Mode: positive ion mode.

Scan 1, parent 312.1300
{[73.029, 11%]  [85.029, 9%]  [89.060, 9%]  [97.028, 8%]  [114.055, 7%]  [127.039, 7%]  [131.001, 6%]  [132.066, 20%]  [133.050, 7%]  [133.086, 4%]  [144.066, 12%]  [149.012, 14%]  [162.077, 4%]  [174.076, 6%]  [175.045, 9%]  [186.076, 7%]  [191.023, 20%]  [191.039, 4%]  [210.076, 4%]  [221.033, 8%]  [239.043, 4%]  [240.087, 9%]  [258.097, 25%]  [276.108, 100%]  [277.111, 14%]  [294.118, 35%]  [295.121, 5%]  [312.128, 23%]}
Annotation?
C11H22NO9+; most likely C11H21NO9 as [M+H]+. No structure assigned. Estimated probability 0.94. Retention time: 0.3 min.
Peak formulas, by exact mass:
- 73.029 C3H5O2+
- 85.029 C4H5O2+
- 89.060 C4H9O2+
- 97.028 C5H5O2+
- 114.055 C5H8NO2+
- 127.039 C6H7O3+
- 132.066 C5H10NO3+
- 133.050 C5H9O4+
- 133.086 C6H13O3+
- 144.066 C6H10NO3+
- 174.076 C7H12NO4+
- 186.076 C8H12NO4+
- 210.076 C10H12NO4+
- 240.087 C11H14NO5+ (H8O4 lost)
- 258.097 C11H16NO6+ (3 H2O lost)
- 276.108 C11H18NO7+ (2 H2O lost)
- 294.118 C11H20NO8+ (H2O lost)
- 312.128 C11H22NO9+ precursor

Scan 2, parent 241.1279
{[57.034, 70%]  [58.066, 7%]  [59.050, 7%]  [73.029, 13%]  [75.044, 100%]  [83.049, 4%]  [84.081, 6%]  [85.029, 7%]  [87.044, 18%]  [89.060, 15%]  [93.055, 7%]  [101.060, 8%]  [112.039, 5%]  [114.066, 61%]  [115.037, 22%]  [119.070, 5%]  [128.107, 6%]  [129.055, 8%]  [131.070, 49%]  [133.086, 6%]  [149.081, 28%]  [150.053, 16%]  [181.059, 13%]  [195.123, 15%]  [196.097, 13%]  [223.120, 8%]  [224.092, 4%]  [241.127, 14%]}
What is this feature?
C9H21O7+; most likely C9H20O7 as [M+H]+. No structure assigned. Likely class: Glycerolipids. Estimated probability 0.99. Retention time: 0.4 min.
Ranked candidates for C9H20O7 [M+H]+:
- OCC(O)COCC(O)COCC(O)CO, p=0.12
- OCC(O)COCC(CO)OCC(O)CO, p=0.04
- OCC(O)COCC(O)COC(CO)CO, p=0.03
- none of these, p=0.81
Peak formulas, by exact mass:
- 57.034 C3H5O+
- 59.050 C3H7O+
- 73.029 C3H5O2+
- 75.044 C3H7O2+
- 85.029 C4H5O2+
- 87.044 C4H7O2+
- 89.060 C4H9O2+
- 93.055 C3H9O3+
- 101.060 C5H9O2+
- 119.070 C5H11O3+
- 129.055 C6H9O3+
- 131.070 C6H11O3+
- 133.086 C6H13O3+
- 149.081 C6H13O4+ (C3H8O3 lost)
- 195.123 C8H19O5+ (CH2O2 lost)
- 241.127 C9H21O7+ precursor

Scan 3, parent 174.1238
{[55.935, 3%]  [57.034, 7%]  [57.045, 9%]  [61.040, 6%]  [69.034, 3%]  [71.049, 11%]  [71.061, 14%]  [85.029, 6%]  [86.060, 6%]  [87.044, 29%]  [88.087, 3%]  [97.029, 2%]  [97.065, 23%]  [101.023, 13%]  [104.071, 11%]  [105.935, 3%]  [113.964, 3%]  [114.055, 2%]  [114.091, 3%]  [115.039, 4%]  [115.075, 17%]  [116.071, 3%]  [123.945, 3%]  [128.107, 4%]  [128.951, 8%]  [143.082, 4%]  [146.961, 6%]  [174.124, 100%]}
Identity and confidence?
C7H16N3O2+; most likely C7H15N3O2 as [M+H]+. No structure assigned. Estimated probability 0.93. Retention time: 0.4 min.
Ranked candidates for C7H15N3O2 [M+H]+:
- CN=C(NC)NCCCC(=O)O (in silico), p=0.22
- none of these, p=0.78
Peak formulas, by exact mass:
- 57.034 C3H5O+
- 57.045 C2H5N2+
- 69.034 C4H5O+
- 71.049 C4H7O+
- 71.061 C3H7N2+
- 85.029 C4H5O2+ (C3H11N3 lost)
- 86.060 C4H8NO+ (C3H8N2O lost)
- 87.044 C4H7O2+ (C3H9N3 lost)
- 88.087 C3H10N3+ (C4H6O2 lost)
- 97.065 C6H9O+ (CH7N3O lost)
- 104.071 C4H10NO2+ (C3H6N2 lost)
- 114.055 C5H8NO2+ (C2H8N2 lost)
- 114.091 C6H12NO+ (CH4N2O lost)
- 115.075 C6H11O2+ (CH5N3 lost)
- 116.071 C5H10NO2+ (C2H6N2 lost)
- 143.082 C6H11N2O2+ (CH5N lost)
- 174.124 C7H16N3O2+ precursor

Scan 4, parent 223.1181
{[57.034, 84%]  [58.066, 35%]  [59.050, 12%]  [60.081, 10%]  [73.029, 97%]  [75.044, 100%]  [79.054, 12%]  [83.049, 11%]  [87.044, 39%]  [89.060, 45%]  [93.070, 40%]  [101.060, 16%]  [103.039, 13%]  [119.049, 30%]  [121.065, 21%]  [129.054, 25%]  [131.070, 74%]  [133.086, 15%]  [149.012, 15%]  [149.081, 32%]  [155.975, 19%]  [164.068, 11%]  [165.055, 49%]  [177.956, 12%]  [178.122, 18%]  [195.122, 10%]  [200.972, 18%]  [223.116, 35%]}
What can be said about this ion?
C9H19O6+; most likely C9H18O6 as [M+H]+. No structure assigned. Estimated probability 0.95. Retention time: 0.4 min.
Peak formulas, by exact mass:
- 57.034 C3H5O+
- 59.050 C3H7O+
- 73.029 C3H5O2+
- 75.044 C3H7O2+
- 79.054 C6H7+
- 83.049 C5H7O+
- 87.044 C4H7O2+
- 89.060 C4H9O2+
- 93.070 C7H9+
- 101.060 C5H9O2+
- 103.039 C4H7O3+
- 119.049 C8H7O+
- 121.065 C8H9O+
- 129.054 C6H9O3+ (C3H10O3 lost)
- 131.070 C6H11O3+ (C3H8O3 lost)
- 133.086 C6H13O3+ (C3H6O3 lost)
- 149.081 C6H13O4+ (C3H6O2 lost)
- 195.122 C8H19O5+ (CO lost)
- 223.116 C9H19O6+ precursor

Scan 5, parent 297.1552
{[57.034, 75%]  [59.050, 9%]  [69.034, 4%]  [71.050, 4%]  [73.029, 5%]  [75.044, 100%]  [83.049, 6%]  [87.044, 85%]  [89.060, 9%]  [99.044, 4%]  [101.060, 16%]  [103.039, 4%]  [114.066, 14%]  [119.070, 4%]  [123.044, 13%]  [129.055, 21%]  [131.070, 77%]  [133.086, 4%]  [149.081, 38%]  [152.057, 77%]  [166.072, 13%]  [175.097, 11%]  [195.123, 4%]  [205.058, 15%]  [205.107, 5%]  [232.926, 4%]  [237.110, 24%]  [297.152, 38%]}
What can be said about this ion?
The ion is C12H25O8+. Estimated probability 0.97. Retention time: 0.5 min.
Peak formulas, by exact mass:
- 57.034 C3H5O+
- 59.050 C3H7O+
- 69.034 C4H5O+
- 71.050 C4H7O+
- 73.029 C3H5O2+
- 75.044 C3H7O2+
- 83.049 C5H7O+
- 87.044 C4H7O2+
- 89.060 C4H9O2+
- 101.060 C5H9O2+
- 103.039 C4H7O3+
- 123.044 C7H7O2+
- 129.055 C6H9O3+
- 131.070 C6H11O3+
- 149.081 C6H13O4+
- 175.097 C8H15O4+
- 205.107 C9H17O5+ (C3H8O3 lost)
- 297.152 C12H25O8+ precursor

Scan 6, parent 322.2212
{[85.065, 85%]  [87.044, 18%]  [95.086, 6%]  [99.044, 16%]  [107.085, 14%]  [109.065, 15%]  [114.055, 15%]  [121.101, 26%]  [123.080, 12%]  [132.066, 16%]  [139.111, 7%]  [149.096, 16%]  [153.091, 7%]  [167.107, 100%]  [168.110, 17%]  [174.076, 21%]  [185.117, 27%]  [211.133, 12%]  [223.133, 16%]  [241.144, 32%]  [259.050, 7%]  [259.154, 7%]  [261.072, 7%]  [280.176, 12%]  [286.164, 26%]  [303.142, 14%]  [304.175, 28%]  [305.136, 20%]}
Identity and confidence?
The ion is C15H32NO6+. Estimated probability 0.98. Retention time: 1.6 min.
Peak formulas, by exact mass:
- 85.065 C5H9O+
- 87.044 C4H7O2+
- 95.086 C7H11+
- 99.044 C5H7O2+
- 107.085 C8H11+
- 109.065 C7H9O+
- 121.101 C9H13+
- 123.080 C8H11O+
- 139.111 C9H15O+
- 149.096 C10H13O+
- 153.091 C9H13O2+
- 167.107 C10H15O2+
- 174.076 C7H12NO4+
- 211.133 C12H19O3+
- 223.133 C13H19O3+ (C2H13NO3 lost)
- 241.144 C13H21O4+ (C2H11NO2 lost)
- 259.154 C13H23O5+ (C2H9NO lost)
- 280.176 C12H26NO6+ (C3H6 lost)

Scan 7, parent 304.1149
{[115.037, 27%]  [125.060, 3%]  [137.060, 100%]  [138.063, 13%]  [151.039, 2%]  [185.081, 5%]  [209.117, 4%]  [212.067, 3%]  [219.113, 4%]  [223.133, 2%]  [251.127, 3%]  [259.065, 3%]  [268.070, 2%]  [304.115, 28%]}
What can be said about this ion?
C14H19NNaO5+; most likely C14H19NO5 as [M+Na]+. No structure assigned. Estimated probability 0.93. Retention time: 1.7 min.
Peak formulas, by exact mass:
- 115.037 C3H8NaO3+
- 137.060 C8H9O2+
- 185.081 C9H13O4+
- 304.115 C14H19NNaO5+ precursor

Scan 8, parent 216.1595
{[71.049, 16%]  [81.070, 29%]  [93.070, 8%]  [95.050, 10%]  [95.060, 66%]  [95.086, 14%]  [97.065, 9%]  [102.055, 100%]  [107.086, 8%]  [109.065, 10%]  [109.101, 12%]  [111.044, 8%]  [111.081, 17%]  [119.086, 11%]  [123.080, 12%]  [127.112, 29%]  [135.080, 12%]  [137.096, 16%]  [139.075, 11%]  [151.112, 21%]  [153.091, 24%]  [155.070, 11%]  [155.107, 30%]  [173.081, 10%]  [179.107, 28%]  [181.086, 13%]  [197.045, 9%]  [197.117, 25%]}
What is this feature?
The ion is C11H22NO3+. Estimated probability 0.98. Retention time: 1.9 min.
Peak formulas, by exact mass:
- 71.049 C4H7O+
- 81.070 C6H9+
- 93.070 C7H9+
- 95.050 C6H7O+
- 95.086 C7H11+
- 102.055 C4H8NO2+
- 107.086 C8H11+
- 109.065 C7H9O+
- 109.101 C8H13+
- 111.044 C6H7O2+
- 111.081 C7H11O+
- 119.086 C9H11+ (C2H11NO3 lost)
- 123.080 C8H11O+ (C3H11NO2 lost)
- 127.112 C8H15O+ (C3H7NO2 lost)
- 135.080 C9H11O+ (C2H11NO2 lost)
- 137.096 C9H13O+ (C2H9NO2 lost)
- 139.075 C8H11O2+ (C3H11NO lost)
- 151.112 C10H15O+ (CH7NO2 lost)
- 153.091 C9H13O2+ (C2H9NO lost)
- 155.107 C9H15O2+ (C2H7NO lost)

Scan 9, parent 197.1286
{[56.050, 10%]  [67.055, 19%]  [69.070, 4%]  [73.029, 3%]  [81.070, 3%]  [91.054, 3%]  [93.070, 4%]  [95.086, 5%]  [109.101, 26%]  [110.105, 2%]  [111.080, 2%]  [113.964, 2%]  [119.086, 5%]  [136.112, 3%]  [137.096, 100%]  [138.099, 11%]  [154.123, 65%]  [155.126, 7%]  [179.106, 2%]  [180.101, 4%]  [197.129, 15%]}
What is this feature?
The ion is C10H17N2O2+. Estimated probability 1.00. Retention time: 2.0 min.
Peak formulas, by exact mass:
- 56.050 C3H6N+
- 67.055 C5H7+
- 69.070 C5H9+
- 93.070 C7H9+
- 95.086 C7H11+
- 109.101 C8H13+ (C2H4N2O2 lost)
- 119.086 C9H11+ (CH6N2O2 lost)
- 137.096 C9H13O+ (CH4N2O lost)
- 154.123 C9H16NO+ (HNCO lost)
- 197.129 C10H17N2O2+ precursor

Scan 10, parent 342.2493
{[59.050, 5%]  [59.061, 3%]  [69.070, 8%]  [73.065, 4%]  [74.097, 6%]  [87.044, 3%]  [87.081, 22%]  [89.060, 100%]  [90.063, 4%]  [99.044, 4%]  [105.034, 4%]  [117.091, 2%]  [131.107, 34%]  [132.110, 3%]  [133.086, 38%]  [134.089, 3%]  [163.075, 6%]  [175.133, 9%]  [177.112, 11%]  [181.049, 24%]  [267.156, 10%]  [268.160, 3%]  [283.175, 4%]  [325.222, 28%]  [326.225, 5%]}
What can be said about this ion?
C15H36NO7+; most likely C15H32O7 as [M+NH4]+. No structure assigned. Likely class: Organooxygen compounds. Estimated probability 0.99. Retention time: 2.3 min.
Ranked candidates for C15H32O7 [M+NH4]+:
- CCCOCCOCCOCCOCCOCCOCCO, p=0.38
- CC(C)OCCOCCOCCOCCOCCOCCO, p=0.04
- none of these, p=0.58
Peak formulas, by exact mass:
- 59.050 C3H7O+
- 69.070 C5H9+
- 73.065 C4H9O+
- 87.081 C5H11O+
- 89.060 C4H9O2+
- 105.034 C7H5O+
- 131.107 C7H15O2+
- 133.086 C6H13O3+
- 163.075 C10H11O2+
- 175.133 C9H19O3+
- 177.112 C8H17O4+
- 325.222 C15H33O7+ (NH3 lost)

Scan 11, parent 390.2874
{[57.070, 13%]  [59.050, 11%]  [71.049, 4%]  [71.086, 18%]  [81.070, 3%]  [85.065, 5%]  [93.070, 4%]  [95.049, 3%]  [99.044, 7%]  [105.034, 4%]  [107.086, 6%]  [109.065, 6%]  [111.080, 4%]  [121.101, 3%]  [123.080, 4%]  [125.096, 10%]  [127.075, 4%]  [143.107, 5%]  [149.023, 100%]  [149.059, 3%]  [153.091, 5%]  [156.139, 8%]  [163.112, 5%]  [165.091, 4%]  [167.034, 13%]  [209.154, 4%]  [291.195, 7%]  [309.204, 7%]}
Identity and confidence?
The ion is C20H40NO6+. Estimated probability 0.93. Retention time: 2.4 min.
Peak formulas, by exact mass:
- 57.070 C4H9+
- 59.050 C3H7O+
- 71.086 C5H11+
- 85.065 C5H9O+
- 99.044 C5H7O2+
- 107.086 C8H11+
- 109.065 C7H9O+
- 125.096 C8H13O+
- 143.107 C8H15O2+
- 149.023 C8H5O3+
- 153.091 C9H13O2+
- 156.139 C9H18NO+
- 163.112 C11H15O+
- 167.034 C8H7O4+
- 209.154 C13H21O2+
- 291.195 C18H27O3+ (C2H13NO3 lost)
- 309.204 C18H29O4+ (C2H11NO2 lost)

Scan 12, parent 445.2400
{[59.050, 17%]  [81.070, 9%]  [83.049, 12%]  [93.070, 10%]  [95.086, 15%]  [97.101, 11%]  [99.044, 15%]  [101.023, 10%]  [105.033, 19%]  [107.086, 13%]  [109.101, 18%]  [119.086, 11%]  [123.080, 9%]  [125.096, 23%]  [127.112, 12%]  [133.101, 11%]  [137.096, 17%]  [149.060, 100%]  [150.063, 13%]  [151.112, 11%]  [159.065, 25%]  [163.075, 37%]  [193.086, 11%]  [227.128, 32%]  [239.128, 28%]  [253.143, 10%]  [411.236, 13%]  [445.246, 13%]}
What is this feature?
The ion is C22H37O9+. Estimated probability 0.90. Retention time: 3.2 min.
Peak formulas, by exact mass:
- 59.050 C3H7O+
- 81.070 C6H9+
- 83.049 C5H7O+
- 93.070 C7H9+
- 95.086 C7H11+
- 97.101 C7H13+
- 99.044 C5H7O2+
- 101.023 C4H5O3+
- 105.033 C7H5O+
- 107.086 C8H11+
- 109.101 C8H13+
- 119.086 C9H11+
- 123.080 C8H11O+
- 125.096 C8H13O+
- 127.112 C8H15O+
- 133.101 C10H13+
- 137.096 C9H13O+
- 149.060 C9H9O2+
- 151.112 C10H15O+
- 159.065 C7H11O4+
- 163.075 C10H11O2+
- 193.086 C11H13O3+
- 227.128 C12H19O4+
- 239.128 C13H19O4+
- 253.143 C14H21O4+
- 445.246 C22H37O9+ precursor

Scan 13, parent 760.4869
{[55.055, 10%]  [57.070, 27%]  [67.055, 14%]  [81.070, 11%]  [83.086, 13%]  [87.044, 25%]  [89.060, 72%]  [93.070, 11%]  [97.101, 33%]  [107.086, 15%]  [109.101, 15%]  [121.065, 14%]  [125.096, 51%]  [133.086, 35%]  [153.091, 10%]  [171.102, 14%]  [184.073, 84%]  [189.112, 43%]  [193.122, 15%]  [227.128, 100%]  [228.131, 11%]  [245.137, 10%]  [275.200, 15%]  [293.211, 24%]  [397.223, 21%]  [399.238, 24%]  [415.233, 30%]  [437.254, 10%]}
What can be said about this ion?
Precursor ion composition C43H71NO8P+; no structure assigned. Retention time: 4.1 min.
Peak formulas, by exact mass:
- 55.055 C4H7+
- 57.070 C4H9+
- 67.055 C5H7+
- 81.070 C6H9+
- 83.086 C6H11+
- 87.044 C4H7O2+
- 93.070 C7H9+
- 97.101 C7H13+
- 107.086 C8H11+
- 109.101 C8H13+
- 121.065 C8H9O+
- 125.096 C8H13O+
- 153.091 C9H13O2+
- 171.102 C9H15O3+
- 184.073 C5H15NO4P+
- 189.112 C9H17O4+
- 193.122 C12H17O2+
- 227.128 C12H19O4+
- 245.137 C12H21O5+
- 275.200 C18H27O2+
- 293.211 C18H29O3+

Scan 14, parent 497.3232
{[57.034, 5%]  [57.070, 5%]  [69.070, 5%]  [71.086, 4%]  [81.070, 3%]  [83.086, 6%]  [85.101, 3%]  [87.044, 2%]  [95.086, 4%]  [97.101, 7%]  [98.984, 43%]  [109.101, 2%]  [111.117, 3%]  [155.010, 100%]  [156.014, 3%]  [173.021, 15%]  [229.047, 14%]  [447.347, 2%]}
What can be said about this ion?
[M+H]+ of LPG O-18:1, C24H49O8P. Estimated probability 0.95. Retention time: 5.3 min.
Peak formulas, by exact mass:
- 57.034 C3H5O+
- 57.070 C4H9+
- 69.070 C5H9+
- 71.086 C5H11+
- 83.086 C6H11+
- 97.101 C7H13+
- 98.984 H4O4P+
- 155.010 C3H8O5P+
- 173.021 C3H10O6P+
- 229.047 C6H14O7P+

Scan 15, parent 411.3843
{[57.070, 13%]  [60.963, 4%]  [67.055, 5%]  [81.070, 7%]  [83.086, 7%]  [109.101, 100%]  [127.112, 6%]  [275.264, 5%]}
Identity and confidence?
The ion is C26H51O3+. Estimated probability 1.00. Retention time: 5.7 min.
Peak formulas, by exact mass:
- 57.070 C4H9+
- 67.055 C5H7+
- 81.070 C6H9+
- 83.086 C6H11+
- 109.101 C8H13+
- 127.112 C8H15O+

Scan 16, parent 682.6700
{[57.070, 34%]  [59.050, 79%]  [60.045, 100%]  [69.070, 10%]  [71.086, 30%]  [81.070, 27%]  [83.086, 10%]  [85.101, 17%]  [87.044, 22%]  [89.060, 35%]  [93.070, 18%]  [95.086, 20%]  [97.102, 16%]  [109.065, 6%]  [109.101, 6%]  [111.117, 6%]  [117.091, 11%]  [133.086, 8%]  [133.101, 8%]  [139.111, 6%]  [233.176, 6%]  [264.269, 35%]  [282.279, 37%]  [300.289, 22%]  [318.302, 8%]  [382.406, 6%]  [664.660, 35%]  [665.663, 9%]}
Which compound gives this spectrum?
C43H88NO4+; most likely C43H87NO4 as [M+H]+. No structure assigned. Likely class: Sphingolipids. Estimated probability 0.97. Retention time: 5.8 min.
Peak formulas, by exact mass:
- 57.070 C4H9+
- 59.050 C3H7O+
- 60.045 C2H6NO+
- 69.070 C5H9+
- 71.086 C5H11+
- 81.070 C6H9+
- 83.086 C6H11+
- 85.101 C6H13+
- 87.044 C4H7O2+
- 93.070 C7H9+
- 95.086 C7H11+
- 97.102 C7H13+
- 109.065 C7H9O+
- 109.101 C8H13+
- 111.117 C8H15+
- 117.091 C6H13O2+
- 133.101 C10H13+
- 139.111 C9H15O+
- 233.176 C12H25O4+
- 264.269 C18H34N+
- 282.279 C18H36NO+
- 300.289 C18H38NO2+
- 318.302 C18H40NO3+
- 382.406 C25H52NO+
- 664.660 C43H86NO3+ (H2O lost)

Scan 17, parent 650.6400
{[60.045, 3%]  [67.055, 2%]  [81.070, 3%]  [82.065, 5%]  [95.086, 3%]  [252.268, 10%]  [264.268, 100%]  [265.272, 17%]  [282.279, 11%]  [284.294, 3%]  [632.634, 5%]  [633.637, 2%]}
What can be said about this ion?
Level 3: C42H83NO3 | [M+H]+ | Cer 18:1;O2/24:0 or isomer. Class: ceramide. Retention time: 5.8 min.
Peak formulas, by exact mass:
- 252.268 C17H34N+
- 264.268 C18H34N+
- 282.279 C18H36NO+
- 632.634 C42H82NO2+ (H2O lost)

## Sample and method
Species: Homo sapiens
MS platform: Q Exactive
Study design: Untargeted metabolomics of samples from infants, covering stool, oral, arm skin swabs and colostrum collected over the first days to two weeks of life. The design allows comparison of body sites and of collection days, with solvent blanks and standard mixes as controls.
Sample metadata: extract: ethanol-water (9:1); time: day 4; material: feces; method: C18 reverse phase, positive ESI, Q Exactive
